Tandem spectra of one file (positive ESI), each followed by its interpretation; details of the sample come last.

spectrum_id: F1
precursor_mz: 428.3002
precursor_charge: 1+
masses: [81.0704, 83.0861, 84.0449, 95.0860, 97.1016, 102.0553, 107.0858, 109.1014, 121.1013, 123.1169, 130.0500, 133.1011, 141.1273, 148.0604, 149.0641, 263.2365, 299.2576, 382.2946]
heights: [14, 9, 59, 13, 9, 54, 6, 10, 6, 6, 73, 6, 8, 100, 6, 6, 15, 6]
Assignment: Fragments: 299.2576 C18H35O3+, 148.0604 C5H10NO4+, 130.0500 C5H8NO3+, 102.0553 C4H8NO2+, 84.0449 C4H6NO+, 81.0704 C6H9+. Likely formula C23H41NO6 ([M+H]+, ion C23H42NO6+). Class: Carboxylic acids and derivatives. Elutes at 5.1 min.

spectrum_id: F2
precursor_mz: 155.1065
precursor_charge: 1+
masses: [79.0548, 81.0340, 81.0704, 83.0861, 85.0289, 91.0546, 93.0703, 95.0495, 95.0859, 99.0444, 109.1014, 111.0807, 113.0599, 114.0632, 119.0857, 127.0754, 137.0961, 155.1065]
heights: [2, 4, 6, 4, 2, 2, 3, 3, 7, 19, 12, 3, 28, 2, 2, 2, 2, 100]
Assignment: Peaks explained: 113.0599 C6H9O2+, 109.1014 C8H13+, 99.0444 C5H7O2+, 95.0859 C7H11+. Likely formula C9H14O2 ([M+H]+, ion C9H15O2+). Elutes at 5.1 min.

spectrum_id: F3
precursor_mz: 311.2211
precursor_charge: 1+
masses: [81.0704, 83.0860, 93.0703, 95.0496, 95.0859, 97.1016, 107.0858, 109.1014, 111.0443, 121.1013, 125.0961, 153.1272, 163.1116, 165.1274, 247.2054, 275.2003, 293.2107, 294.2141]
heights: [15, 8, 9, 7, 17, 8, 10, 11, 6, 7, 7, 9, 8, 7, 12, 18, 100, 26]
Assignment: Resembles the [M+H]+ spectrum of FA 18:2;O (m/z 297.2424); the precursor differs by +O -H2. Likely C18H30O4, observed as [M+H]+. Treat the relationship as a lead only. Elutes at 5.1 min.

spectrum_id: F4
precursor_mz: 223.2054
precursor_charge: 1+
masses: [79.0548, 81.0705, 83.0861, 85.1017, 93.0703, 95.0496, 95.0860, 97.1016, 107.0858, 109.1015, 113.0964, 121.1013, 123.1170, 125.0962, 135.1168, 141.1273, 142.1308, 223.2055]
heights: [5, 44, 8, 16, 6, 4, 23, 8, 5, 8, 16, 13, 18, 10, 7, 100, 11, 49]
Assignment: Fragment formulas: 141.1273 C9H17O+, 81.0705 C6H9+. Composition C15H27O+; not identified further. Elutes at 5.1 min.

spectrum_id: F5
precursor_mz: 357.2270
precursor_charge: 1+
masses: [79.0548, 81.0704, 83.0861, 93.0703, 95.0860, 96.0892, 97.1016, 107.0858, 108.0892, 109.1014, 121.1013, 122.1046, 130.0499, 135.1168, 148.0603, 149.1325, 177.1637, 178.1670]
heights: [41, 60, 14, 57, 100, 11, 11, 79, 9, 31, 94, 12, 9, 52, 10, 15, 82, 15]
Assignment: Main product ions: 177.1637 C13H21+, 135.1168 C10H15+, 107.0858 C8H11+, 95.0860 C7H11+, 93.0703 C7H9+, 81.0704 C6H9+. Likely formula C19H32O6 ([M+H]+, ion C19H33O6+). Elutes at 5.1 min.

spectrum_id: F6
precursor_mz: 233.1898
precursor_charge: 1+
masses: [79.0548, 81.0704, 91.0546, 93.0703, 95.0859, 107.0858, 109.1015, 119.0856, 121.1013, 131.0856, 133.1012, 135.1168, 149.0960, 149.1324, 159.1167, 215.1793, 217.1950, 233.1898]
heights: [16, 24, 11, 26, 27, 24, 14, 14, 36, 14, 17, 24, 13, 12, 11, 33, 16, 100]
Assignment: Composition C16H25O+; not identified further. Elutes at 5.1 min.

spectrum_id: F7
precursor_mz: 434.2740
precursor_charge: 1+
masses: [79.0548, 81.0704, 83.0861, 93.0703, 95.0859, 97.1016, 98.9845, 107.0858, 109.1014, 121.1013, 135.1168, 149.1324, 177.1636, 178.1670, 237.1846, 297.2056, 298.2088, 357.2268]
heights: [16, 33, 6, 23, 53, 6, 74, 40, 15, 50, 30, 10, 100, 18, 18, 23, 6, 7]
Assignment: Likely formula C21H36O8 ([M+NH4]+, ion C21H40NO8+). Class: Carboxylic acids and derivatives. Elutes at 5.1 min.

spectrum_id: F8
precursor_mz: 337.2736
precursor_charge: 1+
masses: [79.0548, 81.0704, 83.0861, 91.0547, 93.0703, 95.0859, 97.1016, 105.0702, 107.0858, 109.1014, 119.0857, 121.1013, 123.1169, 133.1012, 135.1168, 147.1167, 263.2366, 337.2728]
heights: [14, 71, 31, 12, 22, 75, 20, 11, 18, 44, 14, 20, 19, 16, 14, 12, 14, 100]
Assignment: Composition C21H37O3+; not identified further. Elutes at 5.1 min.

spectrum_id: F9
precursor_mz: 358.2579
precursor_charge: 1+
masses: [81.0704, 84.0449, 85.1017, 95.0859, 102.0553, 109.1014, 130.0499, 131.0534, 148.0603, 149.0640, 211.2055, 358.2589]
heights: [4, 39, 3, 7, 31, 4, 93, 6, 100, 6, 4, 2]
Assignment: Fragment formulas: 148.0603 C5H10NO4+, 130.0499 C5H8NO3+, 84.0449 C4H6NO+. [M+H]+ of C19H35NO5; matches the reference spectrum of CCCCCCCCCCCCCC(=O)NC(CCC(=O)O)C(=O)O. Chain, branch and double-bond positions are not determined. Elutes at 5.2 min.

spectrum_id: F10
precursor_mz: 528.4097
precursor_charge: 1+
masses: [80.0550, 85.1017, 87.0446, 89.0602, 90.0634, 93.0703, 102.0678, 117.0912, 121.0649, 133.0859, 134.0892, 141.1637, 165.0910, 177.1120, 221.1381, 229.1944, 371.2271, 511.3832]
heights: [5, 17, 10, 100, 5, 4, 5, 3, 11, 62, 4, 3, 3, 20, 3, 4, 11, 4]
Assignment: Likely formula C26H54O9 ([M+NH4]+, ion C26H58NO9+). Class: Organooxygen compounds. Elutes at 5.2 min.
Candidates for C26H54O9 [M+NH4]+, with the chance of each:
- CCCCCCCCCCOCCOCCOCCOCCOCCOCCOCCOCCO (46%)
- CC(C)CCCCCCCOCCOCCOCCOCCOCCOCCOCCOCCO (5%)
- something else (49%)

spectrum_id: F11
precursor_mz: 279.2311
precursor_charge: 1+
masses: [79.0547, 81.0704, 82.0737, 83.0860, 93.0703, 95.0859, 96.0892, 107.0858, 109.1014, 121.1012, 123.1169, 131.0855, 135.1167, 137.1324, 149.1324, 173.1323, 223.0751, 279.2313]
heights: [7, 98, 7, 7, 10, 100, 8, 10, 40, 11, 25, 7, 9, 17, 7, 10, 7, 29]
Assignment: Fragments: 109.1014 C8H13+, 95.0859 C7H11+, 81.0704 C6H9+. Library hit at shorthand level: FA 18:3 | C18H30O2 | [M+H]+. Double-bond position and branching are not determined. (fatty acid). Elutes at 5.2 min.

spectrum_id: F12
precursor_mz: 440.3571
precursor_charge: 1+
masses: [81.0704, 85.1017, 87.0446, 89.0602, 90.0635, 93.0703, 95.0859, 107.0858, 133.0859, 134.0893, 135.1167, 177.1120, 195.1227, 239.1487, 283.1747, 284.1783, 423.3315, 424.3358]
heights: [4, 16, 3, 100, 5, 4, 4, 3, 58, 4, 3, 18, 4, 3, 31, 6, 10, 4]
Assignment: Likely formula C22H46O7 ([M+NH4]+, ion C22H50NO7+). Class: Organooxygen compounds. Elutes at 5.2 min.
Candidates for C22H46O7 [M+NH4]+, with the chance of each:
- CCCCCCCCCCOCCOCCOCCOCCOCCOCCO (45%)
- CC(C)CCCCCCCOCCOCCOCCOCCOCCOCCO (6%)
- something else (49%)

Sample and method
Organism: Homo sapiens
Instrument: Q Exactive
Preparation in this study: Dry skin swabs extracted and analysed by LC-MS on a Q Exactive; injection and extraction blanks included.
Time: 18 days since placement
Material: skin swab, left hip (dry swab)
Clinical group: post rupture
Title: Swabs from Forensics Body Decomposition Project
